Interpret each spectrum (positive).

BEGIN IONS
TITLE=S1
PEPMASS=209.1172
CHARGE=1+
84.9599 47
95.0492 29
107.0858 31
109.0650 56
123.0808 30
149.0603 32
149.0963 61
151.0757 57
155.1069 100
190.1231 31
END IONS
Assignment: Ion formula C12H17O3+; adduct and structure open. It comes off at 79 s.
Assigned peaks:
- 95.0492: C6H7O+ (loss of C6H10O2)
- 107.0858: C8H11+ (loss of C4H6O3)
- 109.0650: C7H9O+ (loss of C5H8O2)
- 149.0603: C9H9O2+ (loss of C3H8O)
- 149.0963: C10H13O+ (loss of C2H4O2)
- 151.0757: C9H11O2+ (loss of C3H6O)
- 155.1069: C9H15O2+ (loss of C3H2O)

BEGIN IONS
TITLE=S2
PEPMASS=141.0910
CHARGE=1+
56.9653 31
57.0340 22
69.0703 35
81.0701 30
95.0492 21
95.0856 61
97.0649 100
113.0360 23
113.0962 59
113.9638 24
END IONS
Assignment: Ion formula C8H13O2+; adduct and structure open. It comes off at 104 s.
Ranked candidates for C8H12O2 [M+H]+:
- 3,5,5-Trimethyl-1,2-cyclopentanedione, CC1CC(C)(C)C(=O)C1=O, p=7%
- 4-propan-2-ylcyclopentane-1,3-dione, CC(C)C1CC(=O)CC1=O, p=4%
- something else, p=89%
Assigned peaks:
- 57.0340: C3H5O+ (loss of C5H8O)
- 69.0703: C5H9+ (loss of C3H4O2)
- 81.0701: C6H9+ (loss of C2H4O2)
- 95.0492: C6H7O+ (loss of C2H6O)
- 95.0856: C7H11+ (loss of CH2O2)
- 97.0649: C6H9O+ (loss of C2H4O)
- 113.0962: C7H13O+ (loss of CO)

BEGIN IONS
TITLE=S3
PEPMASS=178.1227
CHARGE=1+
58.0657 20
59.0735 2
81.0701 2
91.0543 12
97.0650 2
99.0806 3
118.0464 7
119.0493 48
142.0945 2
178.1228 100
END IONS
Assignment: Ion formula C11H16NO+; adduct and structure open. It comes off at 60 s.
Ranked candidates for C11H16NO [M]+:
- (3-formylphenyl)methyl-trimethylazanium, C[N+](C)(C)Cc1cccc(C=O)c1, p=30%
- (2-formylphenyl)methyl-trimethylazanium, C[N+](C)(C)Cc1ccccc1C=O, p=27%
- trimethyl(phenacyl)azanium, C[N+](C)(C)CC(=O)c1ccccc1, p=16%
- (4-formylphenyl)methyl-trimethylazanium, C[N+](C)(C)Cc1ccc(C=O)cc1, p=4%
- something else, p=23%
Assigned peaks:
- 58.0657: C3H8N+ (loss of C8H8O)
- 81.0701: C6H9+ (loss of C5H7NO)
- 91.0543: C7H7+ (loss of C4H9NO)
- 97.0650: C6H9O+ (loss of C5H7N)
- 99.0806: C6H11O+ (loss of C5H5N)
- 119.0493: C8H7O+ (loss of C3H9N)
- 178.1228: precursor

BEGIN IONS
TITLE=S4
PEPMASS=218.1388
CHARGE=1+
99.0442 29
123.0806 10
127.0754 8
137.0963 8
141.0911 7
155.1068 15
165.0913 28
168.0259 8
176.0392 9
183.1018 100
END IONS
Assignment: Ion formula C10H20NO4+; adduct and structure open. It comes off at 100 s.
Assigned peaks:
- 99.0442: C5H7O2+ (loss of C5H13NO2)
- 127.0754: C7H11O2+ (loss of C3H9NO2)
- 137.0963: C9H13O+ (loss of CH7NO3)
- 141.0911: C8H13O2+ (loss of C2H7NO2)
- 155.1068: C9H15O2+ (loss of CH5NO2)
- 165.0913: C10H13O2+ (loss of 2 H2O + NH3)
- 183.1018: C10H15O3+ (loss of H2O + NH3)

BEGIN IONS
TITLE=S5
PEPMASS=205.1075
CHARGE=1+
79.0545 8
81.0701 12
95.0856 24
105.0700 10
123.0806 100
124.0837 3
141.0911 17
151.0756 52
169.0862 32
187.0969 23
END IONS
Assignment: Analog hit: Hydroxysebacic acid | O=C(O)CCCCCCC(O)CC(=O)O | [M+H]+ | delta -14.0157 | -CH2. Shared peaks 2, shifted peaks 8. That gives C9H16O5 ([M+H]+). The formula is firmer than the structure. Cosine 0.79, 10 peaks. It comes off at 93 s.
Assigned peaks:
- 79.0545: C6H7+ (loss of C3H10O5)
- 81.0701: C6H9+ (loss of C3H8O5)
- 95.0856: C7H11+ (loss of C2H6O5)
- 105.0700: C8H9+ (loss of CH8O5)
- 141.0911: C8H13O2+ (loss of CH2O2 + H2O)
- 151.0756: C9H11O2+ (loss of 3 H2O)
- 169.0862: C9H13O3+ (loss of 2 H2O)
- 187.0969: C9H15O4+ (loss of H2O)

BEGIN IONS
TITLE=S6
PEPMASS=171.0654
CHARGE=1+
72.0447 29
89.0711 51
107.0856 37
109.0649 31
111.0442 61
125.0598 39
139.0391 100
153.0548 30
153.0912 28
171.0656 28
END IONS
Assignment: Likely formula C8H10O4 ([M+H]+, ion C8H11O4+). It comes off at 63 s.
Assigned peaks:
- 109.0649: C7H9O+ (loss of CH2O3)
- 111.0442: C6H7O2+ (loss of C2H4O2)
- 125.0598: C7H9O2+ (loss of CH2O2)
- 139.0391: C7H7O3+ (loss of CH4O)
- 153.0548: C8H9O3+ (loss of H2O)
- 171.0656: precursor

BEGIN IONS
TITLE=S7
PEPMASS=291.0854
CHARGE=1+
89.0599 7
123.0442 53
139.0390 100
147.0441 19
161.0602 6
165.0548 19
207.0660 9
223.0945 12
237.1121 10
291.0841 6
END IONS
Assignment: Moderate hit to epicatechin, Oc1cc(O)c2c(c1)OC(c1ccc(O)c(O)c1)C(O)C2; C15H14O6 as [M+H]+. The formula is firmer than the structure. Could also be 3`,4,4`,5,7-Pentahydroxyflavan (Oc1cc(O)c2c(c1)OC(c1ccc(O)c(O)c1)CC2O). It comes off at 90 s.
Assigned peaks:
- 123.0442: C7H7O2+ (loss of C8H8O4)
- 139.0390: C7H7O3+ (loss of C8H8O3)
- 147.0441: C9H7O2+ (loss of C6H8O4)
- 161.0602: C10H9O2+ (loss of C5H6O4)
- 165.0548: C9H9O3+ (loss of C6H6O3)
- 207.0660: C11H11O4+ (loss of C4H4O2)
- 291.0841: precursor

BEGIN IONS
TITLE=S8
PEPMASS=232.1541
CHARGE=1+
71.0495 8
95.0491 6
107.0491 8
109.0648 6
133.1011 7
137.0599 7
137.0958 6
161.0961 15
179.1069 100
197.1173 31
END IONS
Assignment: Likely formula C11H18O4 ([M+NH4]+, ion C11H22NO4+). It comes off at 97 s.
Assigned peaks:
- 71.0495: C4H7O+ (loss of C7H15NO3)
- 95.0491: C6H7O+ (loss of C5H15NO3)
- 107.0491: C7H7O+ (loss of C4H15NO3)
- 109.0648: C7H9O+ (loss of C4H13NO3)
- 137.0599: C8H9O2+ (loss of C3H13NO2)
- 137.0958: C9H13O+ (loss of C2H9NO3)
- 161.0961: C11H13O+ (loss of H9NO3)
- 179.1069: C11H15O2+ (loss of 2 H2O + NH3)
- 197.1173: C11H17O3+ (loss of H2O + NH3)

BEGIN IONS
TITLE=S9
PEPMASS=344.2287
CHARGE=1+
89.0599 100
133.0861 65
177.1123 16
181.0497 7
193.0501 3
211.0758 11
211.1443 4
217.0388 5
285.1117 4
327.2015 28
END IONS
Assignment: C14H30O8, seen as [M+NH4]+; assigned to heptaethylene glycol, OCCOCCOCCOCCOCCOCCOCCO. Class: Organooxygen compounds. It comes off at 107 s.
Ranked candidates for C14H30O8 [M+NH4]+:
- heptaethylene glycol, OCCOCCOCCOCCOCCOCCOCCO, p=94%
- something else, p=6%
Assigned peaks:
- 89.0599: C4H9O2+ (*CCOCCO)
- 177.1123: C8H17O4+ (*CCOCCOCCOCCO)
- 327.2015: C14H31O8+ (loss of NH3)

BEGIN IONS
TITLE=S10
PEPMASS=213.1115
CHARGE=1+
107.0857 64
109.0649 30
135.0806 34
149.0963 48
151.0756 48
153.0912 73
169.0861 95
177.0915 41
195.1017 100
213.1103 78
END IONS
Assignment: No confident match or formula. It comes off at 86 s.

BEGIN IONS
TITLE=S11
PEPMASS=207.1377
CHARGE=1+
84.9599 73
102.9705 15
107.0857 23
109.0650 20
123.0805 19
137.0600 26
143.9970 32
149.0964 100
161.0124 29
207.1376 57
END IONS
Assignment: Ion formula C13H19O2+; adduct and structure open. It comes off at 84 s.
Assigned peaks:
- 107.0857: C8H11+ (loss of C5H8O2)
- 109.0650: C7H9O+ (loss of C6H10O)
- 137.0600: C8H9O2+ (loss of C5H10)
- 149.0964: C10H13O+ (loss of C3H6O)
- 207.1376: precursor

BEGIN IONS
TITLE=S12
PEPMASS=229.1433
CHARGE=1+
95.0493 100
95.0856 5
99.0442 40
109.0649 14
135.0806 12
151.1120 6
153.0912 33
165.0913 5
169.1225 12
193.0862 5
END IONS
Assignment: Likely formula C12H20O4 ([M+H]+, ion C12H21O4+). It comes off at 103 s.
Assigned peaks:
- 95.0493: C6H7O+ (loss of C6H14O3)
- 95.0856: C7H11+ (loss of C5H10O4)
- 99.0442: C5H7O2+ (loss of C7H14O2)
- 109.0649: C7H9O+ (loss of C5H12O3)
- 151.1120: C10H15O+ (loss of C2H6O3)
- 153.0912: C9H13O2+ (loss of C3H8O2)
- 165.0913: C10H13O2+ (loss of C2H8O2)
- 169.1225: C10H17O2+ (loss of C2H4O2)

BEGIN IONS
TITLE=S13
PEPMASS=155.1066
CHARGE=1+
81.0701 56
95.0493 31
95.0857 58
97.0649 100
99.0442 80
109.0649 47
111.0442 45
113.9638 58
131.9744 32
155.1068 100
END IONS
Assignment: Ion formula C9H15O2+; adduct and structure open. It comes off at 87 s.
Assigned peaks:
- 81.0701: C6H9+ (loss of C3H6O2)
- 95.0493: C6H7O+ (loss of C3H8O)
- 95.0857: C7H11+ (loss of C2H4O2)
- 97.0649: C6H9O+ (loss of C3H6O)
- 99.0442: C5H7O2+ (loss of C4H8)
- 109.0649: C7H9O+ (loss of C2H6O)
- 111.0442: C6H7O2+ (loss of C3H8)
- 155.1068: precursor

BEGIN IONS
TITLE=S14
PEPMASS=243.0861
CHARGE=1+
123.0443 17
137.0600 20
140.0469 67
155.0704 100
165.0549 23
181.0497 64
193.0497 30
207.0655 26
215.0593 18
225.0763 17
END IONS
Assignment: Likely formula C11H14O6 ([M+H]+, ion C11H15O6+). It comes off at 62 s.
Ranked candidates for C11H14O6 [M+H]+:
- 2,3-dihydroxy-1-(4-hydroxy-3,5-dimethoxyphenyl)propan-1-one, COc1cc(C(=O)C(O)CO)cc(OC)c1O, p=48%
- methyl 2-hydroxy-2-(4-hydroxy-3,5-dimethoxyphenyl)acetate, COC(=O)C(O)c1cc(OC)c(O)c(OC)c1, p=4%
- something else, p=48%
Assigned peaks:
- 123.0443: C7H7O2+ (loss of C4H8O4)
- 137.0600: C8H9O2+ (loss of C3H6O4)
- 140.0469: C7H8O3+•
- 155.0704: C8H11O3+ (loss of C3H4O3)
- 165.0549: C9H9O3+ (loss of C2H6O3)
- 181.0497: C9H9O4+ (loss of C2H6O2)
- 193.0497: C10H9O4+ (loss of CH6O2)
- 207.0655: C11H11O4+ (loss of 2 H2O)
- 225.0763: C11H13O5+ (loss of H2O)

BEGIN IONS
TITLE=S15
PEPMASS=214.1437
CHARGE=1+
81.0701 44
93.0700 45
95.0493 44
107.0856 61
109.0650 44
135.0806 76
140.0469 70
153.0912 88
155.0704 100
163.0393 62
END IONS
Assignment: Likely formula C11H16O3 ([M+NH4]+, ion C11H20NO3+). It comes off at 98 s.
Assigned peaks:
- 81.0701: C6H9+ (loss of C5H11NO3)
- 93.0700: C7H9+ (loss of C4H11NO3)
- 95.0493: C6H7O+ (loss of C5H13NO2)
- 107.0856: C8H11+ (loss of C3H9NO3)
- 109.0650: C7H9O+ (loss of C4H11NO2)
- 140.0469: C7H8O3+•
- 153.0912: C9H13O2+ (loss of C2H7NO)
- 155.0704: C8H11O3+ (loss of C3H9N)

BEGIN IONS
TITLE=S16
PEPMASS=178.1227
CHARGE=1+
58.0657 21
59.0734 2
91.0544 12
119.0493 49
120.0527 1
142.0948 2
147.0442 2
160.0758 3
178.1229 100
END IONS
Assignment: Ion formula C11H16NO+; adduct and structure open. It comes off at 84 s.
Ranked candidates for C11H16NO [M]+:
- (3-formylphenyl)methyl-trimethylazanium, C[N+](C)(C)Cc1cccc(C=O)c1, p=30%
- (2-formylphenyl)methyl-trimethylazanium, C[N+](C)(C)Cc1ccccc1C=O, p=27%
- trimethyl(phenacyl)azanium, C[N+](C)(C)CC(=O)c1ccccc1, p=16%
- (4-formylphenyl)methyl-trimethylazanium, C[N+](C)(C)Cc1ccc(C=O)cc1, p=4%
- something else, p=23%
Assigned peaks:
- 58.0657: C3H8N+ (loss of C8H8O)
- 91.0544: C7H7+ (loss of C4H9NO)
- 119.0493: C8H7O+ (loss of C3H9N)
- 178.1229: precursor

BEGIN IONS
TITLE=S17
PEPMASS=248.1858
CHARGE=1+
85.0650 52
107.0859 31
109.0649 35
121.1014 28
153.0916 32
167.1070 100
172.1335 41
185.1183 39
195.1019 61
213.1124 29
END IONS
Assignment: Ion formula C12H26NO4+; adduct and structure open. It comes off at 70 s.
Assigned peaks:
- 85.0650: C5H9O+ (loss of C7H17NO3)
- 107.0859: C8H11+ (loss of C4H15NO4)
- 109.0649: C7H9O+ (loss of C5H17NO3)
- 153.0916: C9H13O2+ (loss of C3H13NO2)
- 167.1070: C10H15O2+ (loss of C2H11NO2)
- 172.1335: C9H18NO2+ (loss of C3H8O2)
- 185.1183: C10H17O3+ (loss of C2H9NO)

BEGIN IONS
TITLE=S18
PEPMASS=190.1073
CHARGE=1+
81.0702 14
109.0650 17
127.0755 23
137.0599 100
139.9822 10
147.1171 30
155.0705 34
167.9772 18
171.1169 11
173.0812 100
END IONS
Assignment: Likely formula C8H12O4 ([M+NH4]+, ion C8H16NO4+). It comes off at 69 s.
Assigned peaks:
- 81.0702: C6H9+ (loss of C2H7NO4)
- 109.0650: C7H9O+ (loss of CH7NO3)
- 127.0755: C7H11O2+ (loss of CH5NO2)
- 137.0599: C8H9O2+ (loss of 2 H2O + NH3)
- 155.0705: C8H11O3+ (loss of H2O + NH3)
- 173.0812: C8H13O4+ (loss of NH3)

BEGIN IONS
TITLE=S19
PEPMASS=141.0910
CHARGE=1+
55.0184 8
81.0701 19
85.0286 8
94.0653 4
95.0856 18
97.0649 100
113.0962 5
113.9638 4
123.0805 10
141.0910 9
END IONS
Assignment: Ion formula C8H13O2+; adduct and structure open. It comes off at 75 s.
Assigned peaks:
- 55.0184: C3H3O+ (loss of C5H10O)
- 81.0701: C6H9+ (loss of C2H4O2)
- 85.0286: C4H5O2+ (loss of C4H8)
- 95.0856: C7H11+ (loss of CH2O2)
- 97.0649: C6H9O+ (loss of C2H4O)
- 113.0962: C7H13O+ (loss of CO)
- 141.0910: precursor

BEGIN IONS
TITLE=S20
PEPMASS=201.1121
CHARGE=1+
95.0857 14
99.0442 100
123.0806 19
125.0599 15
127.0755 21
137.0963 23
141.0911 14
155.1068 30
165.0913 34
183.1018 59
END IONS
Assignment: Likely formula C10H16O4 ([M+H]+, ion C10H17O4+). It comes off at 94 s.
Ranked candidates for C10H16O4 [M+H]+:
- 6,9-dioxo-decanoic acid, CC(=O)CCC(=O)CCCCC(=O)O, p=16%
- something else, p=84%
Assigned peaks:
- 95.0857: C7H11+ (loss of C3H6O4)
- 99.0442: C5H7O2+ (loss of C5H10O2)
- 125.0599: C7H9O2+ (loss of C3H8O2)
- 127.0755: C7H11O2+ (loss of C3H6O2)
- 137.0963: C9H13O+ (loss of CH2O2 + H2O)
- 141.0911: C8H13O2+ (loss of C2H4O2)
- 155.1068: C9H15O2+ (loss of CH2O2)
- 165.0913: C10H13O2+ (loss of 2 H2O)
- 183.1018: C10H15O3+ (loss of H2O)

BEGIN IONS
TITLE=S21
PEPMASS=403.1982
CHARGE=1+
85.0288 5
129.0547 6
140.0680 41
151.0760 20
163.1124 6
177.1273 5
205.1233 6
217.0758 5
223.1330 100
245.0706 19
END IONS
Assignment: Likely formula C19H30O9 ([M+H]+, ion C19H31O9+). It comes off at 63 s.
Assigned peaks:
- 85.0288: C4H5O2+
- 129.0547: C6H9O3+
- 151.0760: C9H11O2+
- 163.1124: C11H15O+
- 177.1273: C12H17O+
- 205.1233: C13H17O2+ (loss of C6H14O7)
- 223.1330: C13H19O3+ (loss of C6H12O6)

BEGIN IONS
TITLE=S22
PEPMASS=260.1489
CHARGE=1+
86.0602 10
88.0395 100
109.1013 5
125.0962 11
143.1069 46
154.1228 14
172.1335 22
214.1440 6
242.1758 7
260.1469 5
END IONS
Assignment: Ion formula C12H22NO5+; adduct and structure open. It comes off at 92 s.
Assigned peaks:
- 86.0602: C4H8NO+ (loss of C8H14O4)
- 88.0395: C3H6NO2+ (loss of C9H16O3)
- 109.1013: C8H13+ (loss of C4H9NO5)
- 143.1069: C8H15O2+ (loss of C4H7NO3)
- 154.1228: C9H16NO+ (loss of C3H6O4)
- 172.1335: C9H18NO2+ (loss of C3H4O3)
- 214.1440: C11H20NO3+ (loss of CH2O2)
- 260.1469: precursor

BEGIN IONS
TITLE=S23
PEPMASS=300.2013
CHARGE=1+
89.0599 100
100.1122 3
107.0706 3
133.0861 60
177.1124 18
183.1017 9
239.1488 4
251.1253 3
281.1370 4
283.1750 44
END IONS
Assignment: C12H26O7, seen as [M+NH4]+; assigned to Hexaethylene glycol, OCCOCCOCCOCCOCCOCCO. Class: Organooxygen compounds. It comes off at 84 s.
Ranked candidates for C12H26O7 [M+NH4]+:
- Hexaethylene glycol, OCCOCCOCCOCCOCCOCCO, p=93%
- something else, p=7%
Assigned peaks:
- 89.0599: C4H9O2+ (*CCOCCO)
- 183.1017: C10H15O3+ (loss of C2H15NO4)
- 283.1750: C12H27O7+ (loss of NH3)

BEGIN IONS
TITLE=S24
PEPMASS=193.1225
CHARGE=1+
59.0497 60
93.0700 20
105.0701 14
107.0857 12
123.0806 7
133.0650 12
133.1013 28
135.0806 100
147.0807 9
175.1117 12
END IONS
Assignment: Ion formula C12H17O2+; adduct and structure open. It comes off at 106 s.
Assigned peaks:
- 59.0497: C3H7O+ (loss of C9H10O)
- 93.0700: C7H9+ (loss of C5H8O2)
- 105.0701: C8H9+ (loss of C4H8O2)
- 107.0857: C8H11+ (loss of C4H6O2)
- 133.0650: C9H9O+ (loss of C3H8O)
- 147.0807: C10H11O+ (loss of C2H6O)
- 175.1117: C12H15O+ (loss of H2O)

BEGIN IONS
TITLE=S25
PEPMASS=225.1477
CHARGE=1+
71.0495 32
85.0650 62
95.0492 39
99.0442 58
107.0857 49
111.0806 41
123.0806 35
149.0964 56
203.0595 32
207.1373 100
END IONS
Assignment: Ion formula C13H21O3+; adduct and structure open. It comes off at 103 s.
Assigned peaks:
- 71.0495: C4H7O+ (loss of C9H14O2)
- 85.0650: C5H9O+ (loss of C8H12O2)
- 95.0492: C6H7O+ (loss of C7H14O2)
- 99.0442: C5H7O2+ (loss of C8H14O)
- 107.0857: C8H11+ (loss of C5H10O3)
- 111.0806: C7H11O+ (loss of C6H10O2)
- 149.0964: C10H13O+ (loss of C3H8O2)
- 207.1373: C13H19O2+ (loss of H2O)

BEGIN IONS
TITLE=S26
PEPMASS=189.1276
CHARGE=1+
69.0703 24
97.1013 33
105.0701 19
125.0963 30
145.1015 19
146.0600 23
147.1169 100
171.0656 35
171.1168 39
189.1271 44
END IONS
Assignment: Ion formula C13H17O+; adduct and structure open. It comes off at 66 s.
Assigned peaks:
- 69.0703: C5H9+ (loss of C8H8O)
- 97.1013: C7H13+ (loss of C6H4O)
- 105.0701: C8H9+ (loss of C5H8O)
- 145.1015: C11H13+ (loss of C2H4O)
- 147.1169: C11H15+ (loss of C2H2O)
- 171.1168: C13H15+ (loss of H2O)
- 189.1271: precursor

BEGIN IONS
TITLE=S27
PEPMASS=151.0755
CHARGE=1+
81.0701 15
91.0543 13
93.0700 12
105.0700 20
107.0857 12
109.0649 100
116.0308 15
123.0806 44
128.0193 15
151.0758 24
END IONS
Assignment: Ion formula C9H11O2+; adduct and structure open. It comes off at 99 s.
Assigned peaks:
- 81.0701: C6H9+ (loss of C3H2O2)
- 91.0543: C7H7+ (loss of C2H4O2)
- 93.0700: C7H9+ (loss of C2H2O2)
- 105.0700: C8H9+ (loss of CH2O2)
- 107.0857: C8H11+ (loss of CO2)
- 109.0649: C7H9O+ (loss of C2H2O)
- 151.0758: precursor

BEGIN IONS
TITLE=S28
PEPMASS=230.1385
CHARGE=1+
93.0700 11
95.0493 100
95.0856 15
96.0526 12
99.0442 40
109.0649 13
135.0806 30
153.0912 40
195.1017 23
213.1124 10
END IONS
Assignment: Ion formula C11H20NO4+; adduct and structure open. It comes off at 102 s.
Assigned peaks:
- 93.0700: C7H9+ (loss of C4H11NO4)
- 95.0493: C6H7O+ (loss of C5H13NO3)
- 95.0856: C7H11+ (loss of C4H9NO4)
- 99.0442: C5H7O2+ (loss of C6H13NO2)
- 109.0649: C7H9O+ (loss of C4H11NO3)
- 153.0912: C9H13O2+ (loss of C2H7NO2)
- 195.1017: C11H15O3+ (loss of H2O + NH3)
- 213.1124: C11H17O4+ (loss of NH3)

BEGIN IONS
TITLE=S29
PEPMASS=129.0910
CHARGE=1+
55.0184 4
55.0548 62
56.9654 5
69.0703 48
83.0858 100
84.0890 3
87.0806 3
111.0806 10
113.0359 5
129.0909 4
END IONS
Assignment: Likely formula C7H12O2 ([M+H]+, ion C7H13O2+). It comes off at 105 s.
Ranked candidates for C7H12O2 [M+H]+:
- CCC1CCCC(=O)O1, p=4%
- 4-butan-2-yloxetan-2-one, CCC(C)C1CC(=O)O1, p=4%
- CC1CCC(=O)OC1C, p=4%
- something else, p=88%
Assigned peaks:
- 55.0184: C3H3O+ (loss of C4H10O)
- 55.0548: C4H7+ (loss of C3H6O2)
- 69.0703: C5H9+ (loss of C2H4O2)
- 83.0858: C6H11+ (loss of CH2O2)
- 111.0806: C7H11O+ (loss of H2O)
- 129.0909: precursor

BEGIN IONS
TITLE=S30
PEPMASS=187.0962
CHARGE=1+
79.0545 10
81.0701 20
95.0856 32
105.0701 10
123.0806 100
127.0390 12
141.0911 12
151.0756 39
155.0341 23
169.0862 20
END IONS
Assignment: Ion formula C9H15O4+; adduct and structure open. It comes off at 92 s.
Assigned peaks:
- 79.0545: C6H7+ (loss of C3H8O4)
- 81.0701: C6H9+ (loss of C3H6O4)
- 95.0856: C7H11+ (loss of C2H4O4)
- 105.0701: C8H9+ (loss of CH6O4)
- 127.0390: C6H7O3+ (loss of C3H8O)
- 141.0911: C8H13O2+ (loss of CH2O2)
- 151.0756: C9H11O2+ (loss of 2 H2O)
- 169.0862: C9H13O3+ (loss of H2O)

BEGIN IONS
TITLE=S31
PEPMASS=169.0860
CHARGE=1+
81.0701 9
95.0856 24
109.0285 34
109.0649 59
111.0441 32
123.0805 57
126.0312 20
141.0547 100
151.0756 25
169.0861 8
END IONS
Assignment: Ion formula C9H13O3+; adduct and structure open. It comes off at 91 s.
Assigned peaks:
- 81.0701: C6H9+ (loss of C3H4O3)
- 95.0856: C7H11+ (loss of C2H2O3)
- 109.0285: C6H5O2+ (loss of C3H8O)
- 109.0649: C7H9O+ (loss of C2H4O2)
- 111.0441: C6H7O2+ (loss of C3H6O)
- 126.0312: C6H6O3+•
- 141.0547: C7H9O3+ (loss of C2H4)
- 151.0756: C9H11O2+ (loss of H2O)
- 169.0861: precursor

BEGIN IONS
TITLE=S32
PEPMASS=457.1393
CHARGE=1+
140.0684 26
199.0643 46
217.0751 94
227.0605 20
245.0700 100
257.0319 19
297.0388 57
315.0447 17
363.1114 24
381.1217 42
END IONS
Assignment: No annotation. It comes off at 58 s.

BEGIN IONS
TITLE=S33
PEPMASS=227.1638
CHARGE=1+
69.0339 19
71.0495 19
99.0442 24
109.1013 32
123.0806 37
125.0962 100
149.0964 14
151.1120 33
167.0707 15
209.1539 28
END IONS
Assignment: Likely formula C13H22O3 ([M+H]+, ion C13H23O3+). It comes off at 94 s.
Assigned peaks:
- 69.0339: C4H5O+ (loss of C9H18O2)
- 71.0495: C4H7O+ (loss of C9H16O2)
- 99.0442: C5H7O2+ (loss of C8H16O)
- 109.1013: C8H13+ (loss of C5H10O3)
- 149.0964: C10H13O+ (loss of C3H10O2)
- 151.1120: C10H15O+ (loss of C3H8O2)
- 209.1539: C13H21O2+ (loss of H2O)

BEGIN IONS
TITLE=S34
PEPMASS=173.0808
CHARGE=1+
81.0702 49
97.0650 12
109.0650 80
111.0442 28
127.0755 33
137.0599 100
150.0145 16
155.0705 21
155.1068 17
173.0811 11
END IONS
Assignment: Ion formula C8H13O4+; adduct and structure open. It comes off at 84 s.
Assigned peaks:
- 81.0702: C6H9+ (loss of C2H4O4)
- 97.0650: C6H9O+ (loss of C2H4O3)
- 109.0650: C7H9O+ (loss of CH2O2 + H2O)
- 111.0442: C6H7O2+ (loss of C2H6O2)
- 127.0755: C7H11O2+ (loss of CH2O2)
- 137.0599: C8H9O2+ (loss of 2 H2O)
- 155.0705: C8H11O3+ (loss of H2O)
- 173.0811: precursor

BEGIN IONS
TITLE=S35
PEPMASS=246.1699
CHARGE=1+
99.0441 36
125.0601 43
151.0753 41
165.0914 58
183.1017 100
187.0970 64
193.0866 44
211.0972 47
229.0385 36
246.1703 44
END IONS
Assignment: Ion formula C12H24NO4+; adduct and structure open. It comes off at 76 s.
Assigned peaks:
- 99.0441: C5H7O2+ (loss of C7H17NO2)
- 125.0601: C7H9O2+ (loss of C5H15NO2)
- 151.0753: C9H11O2+ (loss of C3H13NO2)
- 165.0914: C10H13O2+ (loss of C2H11NO2)
- 183.1017: C10H15O3+ (loss of C2H9NO)
- 187.0970: C9H15O4+ (loss of C3H9N)
- 246.1703: precursor

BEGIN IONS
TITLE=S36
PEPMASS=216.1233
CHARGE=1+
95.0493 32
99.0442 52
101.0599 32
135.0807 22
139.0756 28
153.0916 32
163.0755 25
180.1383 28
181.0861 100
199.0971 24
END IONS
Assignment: Ion formula C10H18NO4+; adduct and structure open. It comes off at 68 s.
Assigned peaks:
- 95.0493: C6H7O+ (loss of C4H11NO3)
- 99.0442: C5H7O2+ (loss of C5H11NO2)
- 101.0599: C5H9O2+ (loss of C5H9NO2)
- 139.0756: C8H11O2+ (loss of C2H7NO2)
- 153.0916: C9H13O2+ (loss of CH5NO2)
- 163.0755: C10H11O2+ (loss of 2 H2O + NH3)
- 181.0861: C10H13O3+ (loss of H2O + NH3)
- 199.0971: C10H15O4+ (loss of NH3)

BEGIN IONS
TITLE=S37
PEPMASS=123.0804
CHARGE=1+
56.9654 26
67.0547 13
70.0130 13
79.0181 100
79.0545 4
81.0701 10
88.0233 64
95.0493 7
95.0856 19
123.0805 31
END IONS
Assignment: Likely formula C8H10O ([M+H]+, ion C8H11O+). It comes off at 68 s.
Assigned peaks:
- 67.0547: C5H7+ (loss of C3H4O)
- 79.0181: C5H3O+ (loss of C3H8)
- 79.0545: C6H7+ (loss of C2H4O)
- 81.0701: C6H9+ (loss of C2H2O)
- 95.0493: C6H7O+ (loss of C2H4)
- 95.0856: C7H11+ (loss of CO)

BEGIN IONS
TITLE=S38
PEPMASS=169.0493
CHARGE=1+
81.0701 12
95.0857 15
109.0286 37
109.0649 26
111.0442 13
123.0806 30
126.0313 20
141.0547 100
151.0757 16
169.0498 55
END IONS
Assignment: Likely formula C8H8O4 ([M+H]+, ion C8H9O4+). It comes off at 83 s.
Ranked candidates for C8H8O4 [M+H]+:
- 2,6-Dimethoxyquinone, COC1=CC(=O)C=C(OC)C1=O, p=18%
- 2,5-Dimethoxy-1,4-benzoquinone, COC1=CC(=O)C(OC)=CC1=O, p=14%
- 4,5-dimethoxycyclohexa-3,5-diene-1,2-dione, COC1=CC(=O)C(=O)C=C1OC, p=5%
- 3,5-dimethoxycyclohexa-3,5-diene-1,2-dione, COC1=CC(=O)C(=O)C(OC)=C1, p=4%
- something else, p=59%
Assigned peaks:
- 81.0701: C6H9+ (loss of C2O4)
- 109.0286: C6H5O2+ (loss of C2H4O2)
- 111.0442: C6H7O2+ (loss of C2H2O2)
- 126.0313: C6H6O3+•
- 141.0547: C7H9O3+ (loss of CO)
- 169.0498: precursor

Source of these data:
Organism or sample type: Homo sapiens
MS platform: Q Exactive
Material: oral cavity
Extract: ethanol-water (9:1)
Clinical group: healthy
Method: C18 positive ESI, Q Exactive
Study: Amerindians UrbanizationGradient
